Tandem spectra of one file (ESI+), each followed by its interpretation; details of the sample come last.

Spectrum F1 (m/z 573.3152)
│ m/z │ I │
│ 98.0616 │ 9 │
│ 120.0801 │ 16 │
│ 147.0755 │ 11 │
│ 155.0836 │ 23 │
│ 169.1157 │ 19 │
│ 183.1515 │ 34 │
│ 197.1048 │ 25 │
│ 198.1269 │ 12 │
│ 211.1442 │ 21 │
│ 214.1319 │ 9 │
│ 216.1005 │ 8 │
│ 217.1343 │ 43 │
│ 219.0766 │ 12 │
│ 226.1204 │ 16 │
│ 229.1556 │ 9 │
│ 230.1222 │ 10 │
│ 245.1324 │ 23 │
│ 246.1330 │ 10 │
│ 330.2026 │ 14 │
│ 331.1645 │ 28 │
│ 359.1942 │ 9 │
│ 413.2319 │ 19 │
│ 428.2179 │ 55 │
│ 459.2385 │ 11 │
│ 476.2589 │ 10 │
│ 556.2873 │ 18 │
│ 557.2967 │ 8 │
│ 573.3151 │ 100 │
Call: C27H41N8O6+; most likely C27H40N8O6 as [M+H]+. No structure assigned. Likely class: Polypeptides. Observed at 172 s.
Peak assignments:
- 573.3151 = C27H41N8O6+ precursor
- 556.2873 = C27H38N7O6+ (loss of NH3)
- 476.2589 = C22H34N7O5+ (loss of C5H7NO)
- 459.2385 = C22H31N6O5+ (loss of C5H10N2O)
- 229.1556 = C11H21N2O3+
- 219.0766 = C11H11N2O3+
- 217.1343 = C13H17N2O+
- 211.1442 = C11H19N2O2+
- 198.1269 = C14H16N+
- 155.0836 = C12H11+
- 120.0801 = C8H10N+
- 98.0616 = C5H8NO+

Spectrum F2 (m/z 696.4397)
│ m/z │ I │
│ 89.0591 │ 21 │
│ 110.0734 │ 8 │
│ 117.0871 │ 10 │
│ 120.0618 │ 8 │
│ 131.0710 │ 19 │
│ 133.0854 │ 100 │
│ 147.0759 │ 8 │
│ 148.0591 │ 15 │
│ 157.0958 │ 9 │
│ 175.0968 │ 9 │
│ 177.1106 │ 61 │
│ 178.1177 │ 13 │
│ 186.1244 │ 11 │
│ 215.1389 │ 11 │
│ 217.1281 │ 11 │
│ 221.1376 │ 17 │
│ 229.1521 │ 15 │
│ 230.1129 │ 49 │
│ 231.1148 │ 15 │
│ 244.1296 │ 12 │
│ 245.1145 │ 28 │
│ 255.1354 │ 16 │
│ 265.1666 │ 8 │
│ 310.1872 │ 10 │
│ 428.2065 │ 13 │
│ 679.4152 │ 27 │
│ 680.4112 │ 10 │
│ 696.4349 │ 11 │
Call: C30H62O16, seen as [M+NH4]+; assigned to HO-PEG15-OH, OCCOCCOCCOCCOCCOCCOCCOCCOCCOCCOCCOCCOCCOCCOCCO. Observed at 208 s.
Chance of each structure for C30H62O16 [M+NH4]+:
- 0.96 HO-PEG15-OH, OCCOCCOCCOCCOCCOCCOCCOCCOCCOCCOCCOCCOCCOCCOCCO
- 0.04 other
Peak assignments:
- 696.4349 = C30H66NO16+ precursor
- 680.4112 = C29H62NO16+ (loss of CH4)
- 679.4152 = C30H63O16+ (loss of NH3)
- 310.1872 = C13H28NO7+
- 255.1354 = C17H19O2+
- 245.1145 = C15H17O3+
- 221.1376 = C10H21O5+
- 177.1106 = C8H17O4+
- 175.0968 = C8H15O4+
- 133.0854 = C6H13O3+
- 131.0710 = C6H11O3+
- 89.0591 = C4H9O2+

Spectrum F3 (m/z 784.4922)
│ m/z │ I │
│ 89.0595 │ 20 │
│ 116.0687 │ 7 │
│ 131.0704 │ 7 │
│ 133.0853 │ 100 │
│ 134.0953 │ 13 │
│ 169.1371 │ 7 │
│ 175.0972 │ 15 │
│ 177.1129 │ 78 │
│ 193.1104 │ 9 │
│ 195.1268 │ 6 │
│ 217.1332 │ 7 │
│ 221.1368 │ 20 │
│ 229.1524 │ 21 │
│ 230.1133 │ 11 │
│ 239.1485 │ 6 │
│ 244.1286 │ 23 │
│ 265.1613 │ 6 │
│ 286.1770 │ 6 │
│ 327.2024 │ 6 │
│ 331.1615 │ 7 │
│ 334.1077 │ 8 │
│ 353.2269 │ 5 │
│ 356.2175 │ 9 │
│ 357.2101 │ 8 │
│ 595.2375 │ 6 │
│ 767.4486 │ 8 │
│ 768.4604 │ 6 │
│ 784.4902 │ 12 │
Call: C34H70O18, seen as [M+NH4]+; assigned to HO-PEG17-OH, OCCOCCOCCOCCOCCOCCOCCOCCOCCOCCOCCOCCOCCOCCOCCOCCOCCO. Observed at 213 s.
Chance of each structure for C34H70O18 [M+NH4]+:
- 1.00 HO-PEG17-OH, OCCOCCOCCOCCOCCOCCOCCOCCOCCOCCOCCOCCOCCOCCOCCOCCOCCO
- 0.00 other
Peak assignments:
- 784.4902 = C34H74NO18+ precursor
- 768.4604 = C33H70NO18+ (loss of CH4)
- 357.2101 = C15H33O9+
- 353.2269 = C27H29+
- 334.1077 = C20H16NO4+
- 331.1615 = C12H27O10+
- 327.2024 = C14H31O8+
- 239.1485 = C10H23O6+
- 221.1368 = C10H21O5+
- 177.1129 = C8H17O4+
- 175.0972 = C8H15O4+
- 133.0853 = C6H13O3+
- 131.0704 = C6H11O3+
- 89.0595 = C4H9O2+

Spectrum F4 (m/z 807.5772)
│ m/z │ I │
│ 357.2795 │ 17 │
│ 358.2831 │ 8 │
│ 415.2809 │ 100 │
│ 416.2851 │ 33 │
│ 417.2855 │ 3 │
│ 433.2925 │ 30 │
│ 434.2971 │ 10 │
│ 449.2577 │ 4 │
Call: Composition C48H80NaO8+; not identified further. Observed at 360 s.

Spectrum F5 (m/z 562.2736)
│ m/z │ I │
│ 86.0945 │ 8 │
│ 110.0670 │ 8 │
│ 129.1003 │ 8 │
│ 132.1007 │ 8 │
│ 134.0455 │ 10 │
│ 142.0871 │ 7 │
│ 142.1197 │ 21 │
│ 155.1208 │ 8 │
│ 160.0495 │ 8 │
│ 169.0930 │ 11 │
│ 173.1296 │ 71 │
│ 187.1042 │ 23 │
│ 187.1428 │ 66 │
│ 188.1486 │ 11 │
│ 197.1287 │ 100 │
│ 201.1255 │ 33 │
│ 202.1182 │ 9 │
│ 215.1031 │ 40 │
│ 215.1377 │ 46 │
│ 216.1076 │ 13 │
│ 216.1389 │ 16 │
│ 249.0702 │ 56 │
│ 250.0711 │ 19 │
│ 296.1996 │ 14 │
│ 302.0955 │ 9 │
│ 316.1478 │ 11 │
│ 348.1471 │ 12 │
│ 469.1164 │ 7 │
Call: C23H40N5O11+; most likely C23H39N5O11 as [M+H]+. No structure assigned. Observed at 145 s.
Peak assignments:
- 215.1377 = C10H19N2O3+
- 215.1031 = C9H15N2O4+
- 202.1182 = C8H16N3O3+
- 197.1287 = C10H17N2O2+
- 173.1296 = C8H17N2O2+
- 160.0495 = C8H6N3O+
- 142.0871 = C7H12NO2+
- 86.0945 = C5H12N+

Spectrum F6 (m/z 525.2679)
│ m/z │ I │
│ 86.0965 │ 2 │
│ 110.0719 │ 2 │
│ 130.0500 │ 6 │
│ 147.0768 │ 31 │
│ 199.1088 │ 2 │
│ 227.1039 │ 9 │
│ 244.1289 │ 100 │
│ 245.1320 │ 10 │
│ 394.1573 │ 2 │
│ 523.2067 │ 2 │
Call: Composition C23H37N6O8+; not identified further. Likely class: Polypeptides. Observed at 166 s.
Peak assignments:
- 244.1289 = C10H18N3O4+
- 147.0768 = C5H11N2O3+
- 130.0500 = C5H8NO3+

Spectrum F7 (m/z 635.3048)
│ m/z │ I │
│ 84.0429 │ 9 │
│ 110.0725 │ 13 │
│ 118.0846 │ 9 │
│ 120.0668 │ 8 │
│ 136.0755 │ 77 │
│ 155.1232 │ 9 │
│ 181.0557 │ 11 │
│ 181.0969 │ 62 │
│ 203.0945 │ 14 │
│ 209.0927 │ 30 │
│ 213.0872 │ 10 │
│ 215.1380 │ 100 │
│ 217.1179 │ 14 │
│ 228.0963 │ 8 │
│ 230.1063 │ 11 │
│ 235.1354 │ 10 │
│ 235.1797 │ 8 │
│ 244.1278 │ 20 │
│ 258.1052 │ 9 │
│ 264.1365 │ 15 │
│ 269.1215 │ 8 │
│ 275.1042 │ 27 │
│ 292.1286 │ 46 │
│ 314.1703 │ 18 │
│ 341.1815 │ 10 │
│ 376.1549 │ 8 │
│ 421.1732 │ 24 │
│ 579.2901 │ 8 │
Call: C29H43N6O10+; most likely C29H42N6O10 as [M+H]+. No structure assigned. Likely class: Carboxylic acids and derivatives. Observed at 160 s.
Chance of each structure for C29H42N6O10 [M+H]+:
- 0.21 CC(C)C(NC(=O)C1CCCN1C(=O)C(CCC(=O)O)NC(=O)C(CCC(N)=O)NC(=O)C(N)Cc1ccc(O)cc1)C(=O)O (in silico)
- 0.79 other
Peak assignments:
- 421.1732 = C19H25N4O7+
- 292.1286 = C14H18N3O4+
- 235.1797 = C14H23N2O+
- 215.1380 = C10H19N2O3+
- 209.0927 = C10H13N2O3+
- 181.0969 = C9H13N2O2+
- 136.0755 = C8H10NO+
- 120.0668 = C4H10NO3+

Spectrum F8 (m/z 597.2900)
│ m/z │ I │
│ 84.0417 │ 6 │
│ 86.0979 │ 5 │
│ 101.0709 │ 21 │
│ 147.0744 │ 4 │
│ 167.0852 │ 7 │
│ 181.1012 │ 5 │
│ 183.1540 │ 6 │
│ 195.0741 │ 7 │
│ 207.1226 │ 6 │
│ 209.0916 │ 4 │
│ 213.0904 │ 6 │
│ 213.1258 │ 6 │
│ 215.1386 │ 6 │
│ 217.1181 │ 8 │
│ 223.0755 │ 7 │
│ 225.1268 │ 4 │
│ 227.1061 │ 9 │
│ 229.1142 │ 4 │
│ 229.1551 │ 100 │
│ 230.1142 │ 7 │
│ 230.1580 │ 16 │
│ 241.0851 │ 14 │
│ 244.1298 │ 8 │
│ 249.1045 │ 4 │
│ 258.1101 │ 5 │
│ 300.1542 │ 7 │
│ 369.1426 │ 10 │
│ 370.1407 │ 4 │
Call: C26H41N6O10+; most likely C26H40N6O10 as [M+H]+. No structure assigned. Observed at 171 s.
Peak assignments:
- 369.1426 = C15H21N4O7+
- 249.1045 = C16H13N2O+
- 244.1298 = C10H18N3O4+
- 230.1142 = C9H16N3O4+
- 229.1551 = C11H21N2O3+
- 229.1142 = C5H17N4O6+
- 225.1268 = C16H17O+
- 223.0755 = C15H11O2+
- 215.1386 = C10H19N2O3+
- 181.1012 = C14H13+
- 167.0852 = C13H11+
- 101.0709 = C4H9N2O+
- 86.0979 = C5H12N+

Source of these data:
Acquired on: maXis
Time: 6 h
Treatment: Chenodeoxycholic acid
Setting: bioreactor
Study: Bile Acid Bioreactor Samples
Repository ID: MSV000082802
